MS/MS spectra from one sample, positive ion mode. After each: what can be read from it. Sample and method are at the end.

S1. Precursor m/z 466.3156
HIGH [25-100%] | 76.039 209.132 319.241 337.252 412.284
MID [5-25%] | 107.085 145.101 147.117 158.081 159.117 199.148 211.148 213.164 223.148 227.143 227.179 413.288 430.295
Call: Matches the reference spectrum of glycocholic acid. Formula C26H43NO6, ion [M+H]+, structure CC(CCC(O)=NCC(=O)O)C1CCC2C3C(O)CC4CC(O)CCC4(C)C3CC(O)C12C. Retention time: 234 s.
Peak assignments: m/z 76.039 C2H6NO2+; m/z 107.085 C8H11+; m/z 145.101 C11H13+; m/z 147.117 C11H15+; m/z 158.081 C7H12NO3+; m/z 159.117 C12H15+; m/z 199.148 C15H19+; m/z 209.132 C16H17+; m/z 211.148 C16H19+; m/z 213.164 C16H21+; m/z 223.148 C17H19+; m/z 227.143 C16H19O+; m/z 227.179 C17H23+; m/z 319.241 C24H31+; m/z 337.252 C24H33O+; m/z 412.284 C26H38NO3+ (loss of 3 H2O); m/z 430.295 C26H40NO4+ (loss of 2 H2O)

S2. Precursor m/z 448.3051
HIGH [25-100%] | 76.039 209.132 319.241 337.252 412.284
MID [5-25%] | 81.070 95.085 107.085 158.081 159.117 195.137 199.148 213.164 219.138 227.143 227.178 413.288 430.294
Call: Putatively glycocholic acid (C26H43NO6, [M+H-H2O]+): CC(CCC(O)=NCC(=O)O)C1CCC2C3C(O)CC4CC(O)CCC4(C)C3CC(O)C12C. Retention time: 235 s.
Peak assignments: m/z 76.039 C2H6NO2+; m/z 81.070 C6H9+; m/z 95.085 C7H11+; m/z 107.085 C8H11+; m/z 158.081 C7H12NO3+; m/z 159.117 C12H15+; m/z 199.148 C15H19+; m/z 209.132 C16H17+; m/z 213.164 C16H21+; m/z 227.143 C16H19O+; m/z 227.178 C17H23+; m/z 319.241 C24H31+; m/z 337.252 C24H33O+; m/z 412.284 C26H38NO3+ (loss of 2 H2O); m/z 430.294 C26H40NO4+ (loss of H2O)

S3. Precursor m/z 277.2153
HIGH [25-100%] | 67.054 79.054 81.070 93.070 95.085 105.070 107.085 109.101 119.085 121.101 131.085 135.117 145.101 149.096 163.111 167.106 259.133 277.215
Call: Formula only (level 4): ion C18H29O2+; adduct uncertain. Retention time: 236 s.
Peak assignments: m/z 67.054 C5H7+; m/z 79.054 C6H7+; m/z 81.070 C6H9+; m/z 93.070 C7H9+; m/z 95.085 C7H11+; m/z 105.070 C8H9+; m/z 107.085 C8H11+; m/z 109.101 C8H13+; m/z 119.085 C9H11+; m/z 121.101 C9H13+; m/z 131.085 C10H11+; m/z 135.117 C10H15+; m/z 145.101 C11H13+; m/z 149.096 C10H13O+; m/z 163.111 C11H15O+; m/z 167.106 C10H15O2+; m/z 277.215 precursor

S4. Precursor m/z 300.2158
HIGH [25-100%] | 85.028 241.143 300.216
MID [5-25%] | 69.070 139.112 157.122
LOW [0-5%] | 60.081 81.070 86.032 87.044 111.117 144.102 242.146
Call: Level 3: CAR 9:1 | C16H29NO4 | [M+H]+. Retention time: 236 s.
Peak assignments: m/z 60.081 C3H10N+; m/z 69.070 C5H9+; m/z 85.028 C4H5O2+; m/z 139.112 C9H15O+; m/z 157.122 C9H17O2+; m/z 241.143 C13H21O4+ (loss of C3H9N); m/z 300.216 precursor

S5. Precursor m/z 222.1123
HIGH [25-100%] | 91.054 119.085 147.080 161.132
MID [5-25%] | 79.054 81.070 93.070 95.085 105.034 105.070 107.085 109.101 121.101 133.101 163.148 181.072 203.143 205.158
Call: The ion is C12H16NO3+. Estimated probability 1.00. Retention time: 236 s.
Peak assignments: m/z 79.054 C6H7+; m/z 81.070 C6H9+; m/z 91.054 C7H7+; m/z 93.070 C7H9+; m/z 95.085 C7H11+; m/z 105.034 C7H5O+; m/z 105.070 C8H9+; m/z 107.085 C8H11+; m/z 109.101 C8H13+; m/z 119.085 C9H11+; m/z 121.101 C9H13+; m/z 133.101 C10H13+ (loss of C2H3NO3); m/z 147.080 C10H11O+ (loss of C2H5NO2)

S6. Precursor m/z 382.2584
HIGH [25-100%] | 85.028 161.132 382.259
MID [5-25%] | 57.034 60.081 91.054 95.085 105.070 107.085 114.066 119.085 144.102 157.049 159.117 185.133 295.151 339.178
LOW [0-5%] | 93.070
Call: [M+H]+ of CAR 14:3;O, C21H35NO5 (rule-based lipid annotation). Retention time: 236 s.
Peak assignments: m/z 57.034 C3H5O+; m/z 60.081 C3H10N+; m/z 85.028 C4H5O2+; m/z 91.054 C7H7+; m/z 93.070 C7H9+; m/z 95.085 C7H11+; m/z 105.070 C8H9+; m/z 107.085 C8H11+; m/z 119.085 C9H11+; m/z 144.102 C7H14NO2+; m/z 157.049 C7H9O4+; m/z 159.117 C12H15+; m/z 161.132 C12H17+; m/z 185.133 C14H17+; m/z 382.259 precursor

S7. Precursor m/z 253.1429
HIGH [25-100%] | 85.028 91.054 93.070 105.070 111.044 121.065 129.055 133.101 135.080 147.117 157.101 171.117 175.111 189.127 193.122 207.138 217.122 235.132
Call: The ion is C14H21O4+. Estimated probability 1.00. Retention time: 237 s.
Peak assignments: m/z 85.028 C4H5O2+; m/z 91.054 C7H7+; m/z 93.070 C7H9+; m/z 105.070 C8H9+; m/z 111.044 C6H7O2+; m/z 121.065 C8H9O+; m/z 129.055 C6H9O3+; m/z 133.101 C10H13+; m/z 135.080 C9H11O+; m/z 147.117 C11H15+; m/z 157.101 C12H13+ (loss of C2H8O4); m/z 171.117 C13H15+ (loss of CH6O4); m/z 175.111 C12H15O+ (loss of C2H6O3); m/z 189.127 C13H17O+ (loss of CH2O2 + H2O); m/z 193.122 C12H17O2+ (loss of C2H4O2); m/z 207.138 C13H19O2+ (loss of CH2O2); m/z 217.122 C14H17O2+ (loss of 2 H2O); m/z 235.132 C14H19O3+ (loss of H2O)

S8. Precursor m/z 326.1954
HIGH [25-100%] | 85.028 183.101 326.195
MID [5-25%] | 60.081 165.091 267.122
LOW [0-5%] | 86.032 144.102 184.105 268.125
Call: CAR 10:3;O, C17H27NO5, [M+H]+; acylcarnitine by its class-specific fragments. Retention time: 237 s.
Peak assignments: m/z 60.081 C3H10N+; m/z 85.028 C4H5O2+; m/z 165.091 C10H13O2+; m/z 183.101 C10H15O3+; m/z 267.122 C14H19O5+ (loss of C3H9N); m/z 326.195 precursor

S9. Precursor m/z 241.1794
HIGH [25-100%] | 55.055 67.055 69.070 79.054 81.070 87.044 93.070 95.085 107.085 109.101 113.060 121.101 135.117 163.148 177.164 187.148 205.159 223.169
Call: The ion is C14H25O3+. Estimated probability 0.99. Retention time: 237 s.
Peak assignments: m/z 55.055 C4H7+; m/z 67.055 C5H7+; m/z 69.070 C5H9+; m/z 79.054 C6H7+; m/z 81.070 C6H9+; m/z 87.044 C4H7O2+; m/z 93.070 C7H9+; m/z 95.085 C7H11+; m/z 107.085 C8H11+; m/z 109.101 C8H13+; m/z 113.060 C6H9O2+; m/z 121.101 C9H13+; m/z 135.117 C10H15+; m/z 163.148 C12H19+ (loss of C2H6O3); m/z 177.164 C13H21+ (loss of CH2O2 + H2O); m/z 187.148 C14H19+ (loss of 3 H2O); m/z 205.159 C14H21O+ (loss of 2 H2O); m/z 223.169 C14H23O2+ (loss of H2O)

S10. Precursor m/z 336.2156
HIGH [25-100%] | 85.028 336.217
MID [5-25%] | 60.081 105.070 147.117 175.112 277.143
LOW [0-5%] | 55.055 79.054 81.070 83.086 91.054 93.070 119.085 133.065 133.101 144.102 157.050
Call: The ion is C19H30NO4+. Likely class: Fatty Acyls. Estimated probability 1.00. Retention time: 238 s.
Peak assignments: m/z 60.081 C3H10N+; m/z 85.028 C4H5O2+; m/z 91.054 C7H7+; m/z 105.070 C8H9+; m/z 119.085 C9H11+; m/z 147.117 C11H15+; m/z 157.050 C7H9O4+; m/z 175.112 C12H15O+; m/z 277.143 C16H21O4+ (loss of C3H9N); m/z 336.217 precursor

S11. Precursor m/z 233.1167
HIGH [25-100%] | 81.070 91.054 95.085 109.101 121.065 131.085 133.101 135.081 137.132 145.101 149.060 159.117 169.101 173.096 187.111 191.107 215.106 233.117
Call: The ion is C14H17O3+. Estimated probability 1.00. Retention time: 238 s.
Peak assignments: m/z 81.070 C6H9+; m/z 91.054 C7H7+; m/z 95.085 C7H11+; m/z 109.101 C8H13+; m/z 121.065 C8H9O+; m/z 131.085 C10H11+; m/z 133.101 C10H13+; m/z 135.081 C9H11O+ (loss of C5H6O2); m/z 145.101 C11H13+ (loss of C3H4O3); m/z 149.060 C9H9O2+ (loss of C5H8O); m/z 159.117 C12H15+ (loss of C2H2O3); m/z 169.101 C13H13+ (loss of CH2O2 + H2O); m/z 173.096 C12H13O+ (loss of C2H4O2); m/z 187.111 C13H15O+ (loss of CH2O2); m/z 191.107 C12H15O2+ (loss of C2H2O); m/z 215.106 C14H15O2+ (loss of H2O); m/z 233.117 precursor

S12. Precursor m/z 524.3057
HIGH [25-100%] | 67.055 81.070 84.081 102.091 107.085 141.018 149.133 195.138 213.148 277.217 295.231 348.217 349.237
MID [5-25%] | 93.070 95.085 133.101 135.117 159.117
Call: The ion is C24H46NO11+. Likely class: Fatty Acyls. Estimated probability 0.98. Retention time: 240 s.
Peak assignments: m/z 67.055 C5H7+; m/z 81.070 C6H9+; m/z 93.070 C7H9+; m/z 95.085 C7H11+; m/z 107.085 C8H11+; m/z 133.101 C10H13+; m/z 135.117 C10H15+; m/z 141.018 C6H5O4+; m/z 149.133 C11H17+; m/z 159.117 C12H15+; m/z 195.138 C12H19O2+; m/z 213.148 C12H21O3+; m/z 277.217 C18H29O2+; m/z 349.237 C21H33O4+

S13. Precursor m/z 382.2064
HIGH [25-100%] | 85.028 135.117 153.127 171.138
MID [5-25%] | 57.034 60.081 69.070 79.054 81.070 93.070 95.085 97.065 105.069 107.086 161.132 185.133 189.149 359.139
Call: Likely formula C16H28O9 ([M+NH4]+, ion C16H32NO9+). Estimated probability 0.97. Retention time: 241 s.
Peak assignments: m/z 57.034 C3H5O+; m/z 69.070 C5H9+; m/z 79.054 C6H7+; m/z 81.070 C6H9+; m/z 85.028 C4H5O2+; m/z 93.070 C7H9+; m/z 95.085 C7H11+; m/z 97.065 C6H9O+; m/z 105.069 C8H9+; m/z 107.086 C8H11+; m/z 135.117 C10H15+; m/z 153.127 C10H17O+; m/z 161.132 C12H17+; m/z 171.138 C10H19O2+; m/z 185.133 C14H17+; m/z 189.149 C10H21O3+

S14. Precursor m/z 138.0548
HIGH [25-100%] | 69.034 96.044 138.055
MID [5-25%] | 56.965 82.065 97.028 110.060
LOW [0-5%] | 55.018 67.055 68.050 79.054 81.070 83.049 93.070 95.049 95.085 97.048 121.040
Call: The ion is C7H8NO2+. Estimated probability 1.00. Retention time: 241 s.
Peak assignments: m/z 69.034 C4H5O+ (loss of C3H3NO); m/z 82.065 C5H8N+ (loss of C2O2); m/z 96.044 C5H6NO+ (loss of C2H2O); m/z 97.028 C5H5O2+ (loss of C2H3N); m/z 110.060 C6H8NO+ (loss of CO); m/z 138.055 precursor

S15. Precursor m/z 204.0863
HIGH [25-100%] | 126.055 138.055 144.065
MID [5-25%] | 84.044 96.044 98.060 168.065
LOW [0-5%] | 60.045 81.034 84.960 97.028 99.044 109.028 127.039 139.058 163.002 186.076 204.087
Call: The ion is C8H14NO5+. Estimated probability 1.00. Retention time: 242 s.
Peak assignments: m/z 84.044 C4H6NO+; m/z 96.044 C5H6NO+; m/z 98.060 C5H8NO+; m/z 126.055 C6H8NO2+ (loss of C2H6O3); m/z 138.055 C7H8NO2+ (loss of CH6O3); m/z 144.065 C6H10NO3+ (loss of C2H4O2); m/z 168.065 C8H10NO3+ (loss of 2 H2O); m/z 186.076 C8H12NO4+ (loss of H2O); m/z 204.087 precursor

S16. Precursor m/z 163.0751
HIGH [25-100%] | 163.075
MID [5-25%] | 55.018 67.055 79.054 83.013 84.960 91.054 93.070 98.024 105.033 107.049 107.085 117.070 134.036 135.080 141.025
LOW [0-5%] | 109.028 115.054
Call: The ion is C10H11O2+. Estimated probability 1.00. Retention time: 243 s.
Peak assignments: m/z 55.018 C3H3O+; m/z 67.055 C5H7+ (loss of C5H4O2); m/z 79.054 C6H7+ (loss of C4H4O2); m/z 83.013 C4H3O2+ (loss of C6H8); m/z 91.054 C7H7+ (loss of C3H4O2); m/z 93.070 C7H9+ (loss of C3H2O2); m/z 105.033 C7H5O+ (loss of C3H6O); m/z 107.049 C7H7O+ (loss of C3H4O); m/z 107.085 C8H11+ (loss of C2O2); m/z 109.028 C6H5O2+ (loss of C4H6); m/z 115.054 C9H7+ (loss of CH4O2); m/z 117.070 C9H9+ (loss of CH2O2); m/z 134.036 C8H6O2+•; m/z 135.080 C9H11O+ (loss of CO); m/z 163.075 precursor

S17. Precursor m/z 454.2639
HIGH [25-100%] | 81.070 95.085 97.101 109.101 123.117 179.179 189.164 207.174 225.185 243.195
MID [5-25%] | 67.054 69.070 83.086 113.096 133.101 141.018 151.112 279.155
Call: Likely formula C20H36O10 ([M+NH4]+, ion C20H40NO10+). Estimated probability 0.99. Retention time: 243 s.
Peak assignments: m/z 67.054 C5H7+; m/z 69.070 C5H9+; m/z 81.070 C6H9+; m/z 83.086 C6H11+; m/z 95.085 C7H11+; m/z 97.101 C7H13+; m/z 109.101 C8H13+; m/z 113.096 C7H13O+; m/z 123.117 C9H15+; m/z 133.101 C10H13+; m/z 141.018 C6H5O4+; m/z 151.112 C10H15O+; m/z 179.179 C13H23+; m/z 189.164 C14H21+; m/z 207.174 C14H23O+; m/z 225.185 C14H25O2+; m/z 243.195 C14H27O3+

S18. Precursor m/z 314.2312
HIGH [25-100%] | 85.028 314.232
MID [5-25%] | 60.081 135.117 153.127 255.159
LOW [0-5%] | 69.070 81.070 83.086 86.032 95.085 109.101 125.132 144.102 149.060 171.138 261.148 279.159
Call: CAR 10:1, C17H31NO4, [M+H]+; acylcarnitine by its class-specific fragments. Retention time: 244 s.
Peak assignments: m/z 60.081 C3H10N+; m/z 85.028 C4H5O2+; m/z 135.117 C10H15+; m/z 153.127 C10H17O+; m/z 255.159 C14H23O4+ (loss of C3H9N); m/z 314.232 precursor

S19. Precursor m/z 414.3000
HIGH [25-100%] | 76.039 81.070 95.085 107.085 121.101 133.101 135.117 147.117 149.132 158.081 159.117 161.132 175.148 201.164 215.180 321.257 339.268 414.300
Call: The ion is C26H40NO3+. Likely class: Steroids and steroid derivatives. Estimated probability 1.00. Retention time: 244 s.
Peak assignments: m/z 76.039 C2H6NO2+; m/z 81.070 C6H9+; m/z 95.085 C7H11+; m/z 107.085 C8H11+; m/z 121.101 C9H13+; m/z 133.101 C10H13+; m/z 135.117 C10H15+; m/z 147.117 C11H15+; m/z 149.132 C11H17+; m/z 158.081 C7H12NO3+; m/z 159.117 C12H15+; m/z 161.132 C12H17+; m/z 175.148 C13H19+; m/z 201.164 C15H21+; m/z 215.180 C16H23+; m/z 321.257 C24H33+ (loss of C2H7NO3); m/z 339.268 C24H35O+ (loss of C2H5NO2); m/z 414.300 precursor

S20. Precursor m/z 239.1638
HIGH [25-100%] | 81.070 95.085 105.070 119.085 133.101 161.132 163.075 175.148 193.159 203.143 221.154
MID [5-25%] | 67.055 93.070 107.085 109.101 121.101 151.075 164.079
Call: The ion is C14H23O3+. Estimated probability 1.00. Retention time: 245 s.
Peak assignments: m/z 67.055 C5H7+; m/z 81.070 C6H9+; m/z 93.070 C7H9+; m/z 95.085 C7H11+; m/z 105.070 C8H9+; m/z 107.085 C8H11+; m/z 109.101 C8H13+; m/z 119.085 C9H11+; m/z 121.101 C9H13+; m/z 133.101 C10H13+; m/z 151.075 C9H11O2+ (loss of C5H12O); m/z 161.132 C12H17+ (loss of C2H6O3); m/z 175.148 C13H19+ (loss of CH2O2 + H2O); m/z 193.159 C13H21O+ (loss of CH2O2); m/z 203.143 C14H19O+ (loss of 2 H2O); m/z 221.154 C14H21O2+ (loss of H2O)

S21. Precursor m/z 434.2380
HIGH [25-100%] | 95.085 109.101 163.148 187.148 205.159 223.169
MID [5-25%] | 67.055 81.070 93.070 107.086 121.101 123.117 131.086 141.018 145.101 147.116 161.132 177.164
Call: Likely formula C20H32O9 ([M+NH4]+, ion C20H36NO9+). Estimated probability 0.99. Retention time: 246 s.
Peak assignments: m/z 67.055 C5H7+; m/z 81.070 C6H9+; m/z 93.070 C7H9+; m/z 95.085 C7H11+; m/z 107.086 C8H11+; m/z 109.101 C8H13+; m/z 121.101 C9H13+; m/z 123.117 C9H15+; m/z 131.086 C10H11+; m/z 141.018 C6H5O4+; m/z 145.101 C11H13+; m/z 147.116 C11H15+; m/z 161.132 C12H17+; m/z 163.148 C12H19+; m/z 177.164 C13H21+; m/z 187.148 C14H19+; m/z 205.159 C14H21O+; m/z 223.169 C14H23O2+

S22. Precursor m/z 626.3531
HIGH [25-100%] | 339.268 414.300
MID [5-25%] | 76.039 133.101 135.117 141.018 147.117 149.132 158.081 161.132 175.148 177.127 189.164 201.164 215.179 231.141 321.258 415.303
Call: Likely formula C32H51NO11 ([M+H]+, ion C32H52NO11+). Estimated probability 0.97. Retention time: 246 s.
Peak assignments: m/z 76.039 C2H6NO2+; m/z 133.101 C10H13+; m/z 135.117 C10H15+; m/z 141.018 C6H5O4+; m/z 147.117 C11H15+; m/z 149.132 C11H17+; m/z 158.081 C7H12NO3+; m/z 161.132 C12H17+; m/z 175.148 C13H19+; m/z 177.127 C12H17O+; m/z 189.164 C14H21+; m/z 201.164 C15H21+; m/z 215.179 C16H23+; m/z 321.258 C24H33+; m/z 339.268 C24H35O+; m/z 414.300 C26H40NO3+
Chance of each structure for C32H51NO11 [M+H]+: 17% Glycochenodeoxycholic acid 3-glucuronide, CC(CCC(=O)NCC(=O)O)C1CCC2C3C(O)CC4CC(OC5OC(C(=O)O)C(O)C(O)C5O)CCC4(C)C3CCC12C; 12% CC(CCC(=O)NCC(=O)O)C1CCC2C3CCC4CC(OC5OC(C(=O)O)C(O)C(O)C5O)CCC4(C)C3CC(O)C12C (in silico); 71% not listed

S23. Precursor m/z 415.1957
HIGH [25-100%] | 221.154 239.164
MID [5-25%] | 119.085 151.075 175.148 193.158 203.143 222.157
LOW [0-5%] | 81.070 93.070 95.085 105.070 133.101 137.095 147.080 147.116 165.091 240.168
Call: Likely formula C20H30O9 ([M+H]+, ion C20H31O9+). Estimated probability 0.94. Retention time: 246 s.
Peak assignments: m/z 119.085 C9H11+; m/z 151.075 C9H11O2+; m/z 175.148 C13H19+; m/z 193.158 C13H21O+; m/z 203.143 C14H19O+; m/z 221.154 C14H21O2+; m/z 239.164 C14H23O3+

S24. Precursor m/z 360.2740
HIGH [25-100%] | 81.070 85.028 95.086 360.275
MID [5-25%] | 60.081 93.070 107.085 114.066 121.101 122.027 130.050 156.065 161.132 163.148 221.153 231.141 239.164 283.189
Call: Fragments are those of a acylcarnitine. Mass fits CAR 12:0;O, C19H37NO5, as [M+H]+. Retention time: 247 s.
Peak assignments: m/z 60.081 C3H10N+; m/z 81.070 C6H9+; m/z 85.028 C4H5O2+; m/z 93.070 C7H9+; m/z 95.086 C7H11+; m/z 107.085 C8H11+; m/z 121.101 C9H13+; m/z 130.050 C5H8NO3+; m/z 156.065 C7H10NO3+; m/z 161.132 C12H17+; m/z 163.148 C12H19+; m/z 283.189 C16H27O4+ (loss of C3H11NO); m/z 360.275 precursor

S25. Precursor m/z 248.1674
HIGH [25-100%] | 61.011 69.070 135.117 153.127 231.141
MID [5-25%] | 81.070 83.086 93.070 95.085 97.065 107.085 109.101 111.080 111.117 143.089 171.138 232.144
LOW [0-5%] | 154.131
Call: The ion is C12H26NO2S+. Estimated probability 0.98. Retention time: 247 s.
Peak assignments: m/z 61.011 C2H5S+; m/z 69.070 C5H9+; m/z 81.070 C6H9+; m/z 83.086 C6H11+; m/z 93.070 C7H9+; m/z 95.085 C7H11+; m/z 97.065 C6H9O+; m/z 107.085 C8H11+; m/z 109.101 C8H13+; m/z 111.080 C7H11O+; m/z 111.117 C8H15+; m/z 135.117 C10H15+; m/z 143.089 C8H15S+; m/z 153.127 C10H17O+ (loss of C2H9NOS); m/z 171.138 C10H19O2+ (loss of C2H7NS); m/z 231.141 C12H23O2S+ (loss of NH3)

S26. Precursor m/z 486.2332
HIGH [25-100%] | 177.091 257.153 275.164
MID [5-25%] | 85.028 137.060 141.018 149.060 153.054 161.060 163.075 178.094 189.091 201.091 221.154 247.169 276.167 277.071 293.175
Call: Likely formula C23H32O10 ([M+NH4]+, ion C23H36NO10+). Estimated probability 0.98. Retention time: 247 s.
Peak assignments: m/z 85.028 C4H5O2+; m/z 137.060 C8H9O2+; m/z 141.018 C6H5O4+; m/z 149.060 C9H9O2+; m/z 153.054 C8H9O3+; m/z 161.060 C10H9O2+; m/z 163.075 C10H11O2+; m/z 177.091 C11H13O2+; m/z 189.091 C12H13O2+; m/z 201.091 C13H13O2+; m/z 221.154 C14H21O2+; m/z 247.169 C16H23O2+; m/z 257.153 C17H21O2+; m/z 275.164 C17H23O3+; m/z 293.175 C17H25O4+

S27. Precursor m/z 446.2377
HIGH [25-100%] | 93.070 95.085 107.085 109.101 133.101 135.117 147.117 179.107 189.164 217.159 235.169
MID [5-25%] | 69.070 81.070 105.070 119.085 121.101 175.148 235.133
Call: Likely formula C21H32O9 ([M+NH4]+, ion C21H36NO9+). Estimated probability 0.97. Retention time: 247 s.
Peak assignments: m/z 69.070 C5H9+; m/z 81.070 C6H9+; m/z 93.070 C7H9+; m/z 95.085 C7H11+; m/z 105.070 C8H9+; m/z 107.085 C8H11+; m/z 109.101 C8H13+; m/z 119.085 C9H11+; m/z 121.101 C9H13+; m/z 133.101 C10H13+; m/z 135.117 C10H15+; m/z 147.117 C11H15+; m/z 175.148 C13H19+; m/z 179.107 C11H15O2+; m/z 189.164 C14H21+; m/z 217.159 C15H21O+; m/z 235.133 C14H19O3+; m/z 235.169 C15H23O2+

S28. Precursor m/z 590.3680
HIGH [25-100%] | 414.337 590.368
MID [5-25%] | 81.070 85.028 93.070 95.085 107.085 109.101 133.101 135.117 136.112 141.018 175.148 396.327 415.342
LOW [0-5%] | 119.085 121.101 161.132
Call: Likely formula C33H51NO8 ([M+H]+, ion C33H52NO8+). Likely class: Steroids and steroid derivatives. Estimated probability 0.91. Retention time: 248 s.
Peak assignments: m/z 81.070 C6H9+; m/z 85.028 C4H5O2+; m/z 93.070 C7H9+; m/z 95.085 C7H11+; m/z 107.085 C8H11+; m/z 109.101 C8H13+; m/z 119.085 C9H11+; m/z 121.101 C9H13+; m/z 133.101 C10H13+; m/z 135.117 C10H15+; m/z 136.112 C9H14N+; m/z 141.018 C6H5O4+; m/z 161.132 C12H17+; m/z 175.148 C13H19+; m/z 396.327 C27H42NO+; m/z 414.337 C27H44NO2+; m/z 590.368 precursor

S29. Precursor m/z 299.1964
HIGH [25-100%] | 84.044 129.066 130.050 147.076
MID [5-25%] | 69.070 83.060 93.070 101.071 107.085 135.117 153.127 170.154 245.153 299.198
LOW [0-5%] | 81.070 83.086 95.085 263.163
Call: The ion is C15H27N2O4+. Estimated probability 1.00. Retention time: 248 s.
Peak assignments: m/z 69.070 C5H9+; m/z 81.070 C6H9+; m/z 83.060 C4H7N2+; m/z 83.086 C6H11+; m/z 84.044 C4H6NO+; m/z 93.070 C7H9+; m/z 95.085 C7H11+; m/z 101.071 C4H9N2O+; m/z 107.085 C8H11+; m/z 129.066 C5H9N2O2+; m/z 130.050 C5H8NO3+; m/z 135.117 C10H15+; m/z 147.076 C5H11N2O3+; m/z 153.127 C10H17O+; m/z 170.154 C10H20NO+; m/z 299.198 precursor

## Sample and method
Sample origin: Homo sapiens
Instrument: Q Exactive
Method: C18 RP-UHPLC, positive mode, Q Exactive
Material: urine
Data set: IIN - Seed Urine Data
